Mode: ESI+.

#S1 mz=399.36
105.070	15
107.086	15	C8H11+
109.101	22
123.117	14
133.101	20	C10H13+
135.117	19	C10H15+
145.101	23	C11H13+
147.117	27	C11H15+
149.132	17	C11H17+
159.117	80	C12H15+
161.132	43	C12H17+
173.132	34	C13H17+
175.148	14
177.127	18	C12H17O+
187.148	16	C14H19+
199.148	22	C15H19+
201.163	14	C15H21+
213.163	26	C16H21+
241.194	15
255.210	23	C19H27+
381.351	100	C28H45+ (loss of H2O)
399.362	23	C28H47O+ (precursor)
Call: Formula C28H46O, ion [M+H]+. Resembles Brassicasterol (CC(C)C(C)C=CC(C)C1CCC2C3CC=C4CC(O)CCC4(C)C3CCC12C) but not peak for peak; possibly an isomer. (Lipids and lipid-like molecules > Steroids and steroid derivatives). Observed at 441 s.

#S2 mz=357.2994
107.086	31	C8H11+
109.101	52	C8H13+
111.081	12	C7H11O+
111.117	20	C8H15+
121.101	100
123.117	22	C9H15+
125.096	7	C8H13O+
125.133	4	C9H17+
135.117	88	C10H15+
137.132	8	C10H17+
139.112	9	C9H15O+
149.132	43	C11H17+
151.148	10	C11H19+
153.127	6	C10H17O+
163.148	20	C12H19+
165.164	11	C12H21+
177.164	11	C13H21+
191.179	9	C14H23+
205.195	5
247.242	65	C18H31+
265.252	45	C18H33O+ (loss of C3H8O3)
339.289	45	C21H39O3+ (loss of H2O)
Call: Level 3: C21H40O4 | [M+H]+ | MG 18:1 or isomer. Belongs to monoacylglycerol. Observed at 398 s.

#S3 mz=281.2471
105.070	24	C8H9+
107.086	32	C8H11+
109.101	64	C8H13+
111.117	44	C8H15+
119.086	35	C9H11+
121.101	38
123.117	43	C9H15+
133.101	57	C10H13+
135.117	27	C10H15+
137.096	15	C9H13O+
147.117	55	C11H15+
149.132	36	C11H17+
151.112	28	C10H15O+
161.132	44
163.148	22	C12H19+
165.127	19	C11H17O+
175.148	26
179.142	21	C12H19O+
189.163	30
221.227	23	C16H29+ (loss of C2H4O2)
245.226	100	C18H29+ (loss of 2 H2O)
263.237	33	C18H31O+ (loss of H2O)
Call: Tentative: FA 18:2 (C18H32O2, [M+H]+). Double-bond position and branching are not determined. Compound class: fatty acid. Observed at 403 s.

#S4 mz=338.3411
100.076	50	C5H10NO+
107.086	39	C8H11+
109.101	80	C8H13+
111.081	41
111.117	66	C8H15+
114.092	61	C6H12NO+
121.101	64
123.117	35	C9H15+
125.096	36	C8H13O+
125.132	28
128.107	41	C7H14NO+
135.117	100	C10H15+
137.133	22	C10H17+
139.112	29	C9H15O+
142.123	21	C8H16NO+
149.132	70	C11H17+
153.127	20	C10H17O+
163.148	45	C12H19+
177.163	25	C13H21+
303.304	66	C22H39+ (loss of H2O + NH3)
321.315	53	C22H41O+ (loss of NH3)
338.341	85	C22H44NO+ (precursor)
Call: FA 22:1 amide, C22H43NO, [M+H]+ (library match). Double-bond position and branching are not determined. (fatty acid amide). Observed at 458 s.

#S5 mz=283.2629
107.086	59	C8H11+
109.101	58	C8H13+
111.081	33	C7H11O+
111.117	38	C8H15+
115.076	14	C6H11O2+
121.101	97
123.117	27	C9H15+
125.096	36	C8H13O+
125.133	10	C9H17+
135.117	100	C10H15+
139.112	43	C9H15O+
149.132	80	C11H17+
153.127	34	C10H17O+
163.148	49
167.143	20	C11H19O+
177.164	41
181.159	15	C12H21O+
191.179	23
195.173	11	C13H23O+ (loss of C5H12O)
219.210	10
247.242	49	C18H31+ (loss of 2 H2O)
265.253	14	C18H33O+ (loss of H2O)
Call: Tentative: FA 18:1 (C18H34O2, [M+H]+). Belongs to fatty acid. Observed at 344 s.

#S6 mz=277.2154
105.070	37	C8H9+
107.086	42	C8H11+
109.101	29	C8H13+
119.086	37	C9H11+
121.101	36
123.117	10	C9H15+
131.086	10
133.102	65	C10H13+
135.117	32	C10H15+
147.117	43	C11H15+
161.096	10
161.132	24	C12H17+
165.090	10
171.117	21
175.111	23	C12H15O+
175.148	10	C13H19+
179.106	10	C11H15O2+ (loss of C7H14)
193.122	31	C12H17O2+ (loss of C6H12)
217.195	79	C16H25+ (loss of C2H4O2)
241.195	21	C18H25+ (loss of 2 H2O)
259.206	22	C18H27O+ (loss of H2O)
277.216	100	C18H29O2+ (precursor)
Call: Level 3: C18H28O2 | [M+H]+ | FA 18:4 or isomer. Double-bond position and branching are not determined. Compound class: fatty acid. Observed at 395 s.

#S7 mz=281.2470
105.070	25	C8H9+
107.086	37	C8H11+
109.101	54	C8H13+
111.117	53	C8H15+
119.086	43	C9H11+
121.101	40
123.117	38	C9H15+
133.101	72	C10H13+
135.117	36	C10H15+
137.096	21	C9H13O+
147.117	60	C11H15+
149.132	39	C11H17+
151.112	24	C10H15O+
161.132	51
163.148	30	C12H19+
165.127	26	C11H17O+
175.148	35
179.143	21	C12H19O+
189.163	30
221.226	27	C16H29+ (loss of C2H4O2)
245.226	100	C18H29+ (loss of 2 H2O)
263.236	46	C18H31O+ (loss of H2O)
Call: Level 3: C18H32O2 | [M+H]+ | FA 18:2 or isomer. Class: fatty acid. Observed at 340 s.

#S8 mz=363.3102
107.071	11
133.086	100
149.023	6
151.096	14	C6H15O4+
177.112	11
195.123	19	C8H19O5+
239.090	6
Call: 3,6,9,12-Tetraoxatetracosan-1-ol, C20H42O5, [M+H]+, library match (level 2). SMILES CCCCCCCCCCCCOCCOCCOCCOCCO Branching and double-bond position are not determined by this spectrum. Observed at 360 s.

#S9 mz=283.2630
107.086	64	C8H11+
109.101	61	C8H13+
111.081	33	C7H11O+
111.117	44	C8H15+
115.075	14	C6H11O2+
121.101	96
123.117	32	C9H15+
125.096	47	C8H13O+
125.133	11	C9H17+
129.091	11	C7H13O2+
135.117	100	C10H15+
137.133	16	C10H17+
139.112	47	C9H15O+
149.132	85	C11H17+
153.127	36	C10H17O+
163.148	63
167.143	21	C11H19O+
177.164	44
191.179	27
205.195	11	C15H25+ (loss of C3H10O2)
247.242	58	C18H31+ (loss of 2 H2O)
265.252	19	C18H33O+ (loss of H2O)
Call: Tentative: FA 18:1 (C18H34O2, [M+H]+). Compound class: fatty acid. Observed at 396 s.

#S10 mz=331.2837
103.076	9
109.101	96	C8H13+
111.117	11	C8H15+
123.117	42	C9H15+
125.132	4	C9H17+
137.132	18	C10H17+
151.148	7	C11H19+
165.164	5	C12H21+
221.226	5	C16H29+
239.236	16	C16H31O+ (loss of C3H8O3)
257.247	26	C16H33O2+ (loss of C3H6O2)
313.273	100	C19H37O3+ (loss of H2O)
Call: Tentative: MG 16:0 (C19H38O4, [M+H]+). Belongs to monoacylglycerol. Observed at 390 s.

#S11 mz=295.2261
101.024	55
105.070	26	C8H9+
107.086	40	C8H11+
109.101	54	C8H13+
111.081	22	C7H11O+
119.086	34	C9H11+
121.101	41
123.117	21	C9H15+
125.096	35
133.101	43	C10H13+
135.117	34	C10H15+
137.096	23	C9H13O+
139.112	20	C9H15O+
147.117	33	C11H15+
149.132	27	C11H17+
151.112	53	C10H15O+
161.132	34	C12H17+
165.127	19	C11H17O+
179.143	54	C12H19O+
239.091	20
259.206	19	C18H27O+ (loss of 2 H2O)
277.216	100	C18H29O2+ (loss of H2O)
Call: [M+H]+ of C18H30O3. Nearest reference: FA 18:3;O; the fit is partial. Only the carbons, unsaturation and extra oxygens of the chain are known. Class: fatty acid. Observed at 388 s.

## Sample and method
The study covers: Homo sapiens, Felis catus
Mass spectrometer: qExactive
Preparation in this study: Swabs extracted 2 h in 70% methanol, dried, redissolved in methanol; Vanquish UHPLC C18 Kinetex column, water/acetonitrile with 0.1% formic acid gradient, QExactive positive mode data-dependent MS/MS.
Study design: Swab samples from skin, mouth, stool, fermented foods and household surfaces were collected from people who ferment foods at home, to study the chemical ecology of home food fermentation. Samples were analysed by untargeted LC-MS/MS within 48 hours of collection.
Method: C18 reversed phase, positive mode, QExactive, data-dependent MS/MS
Extract: 70% methanol swab extract
Data set: Fermentation Festival Samples GNPS
MassIVE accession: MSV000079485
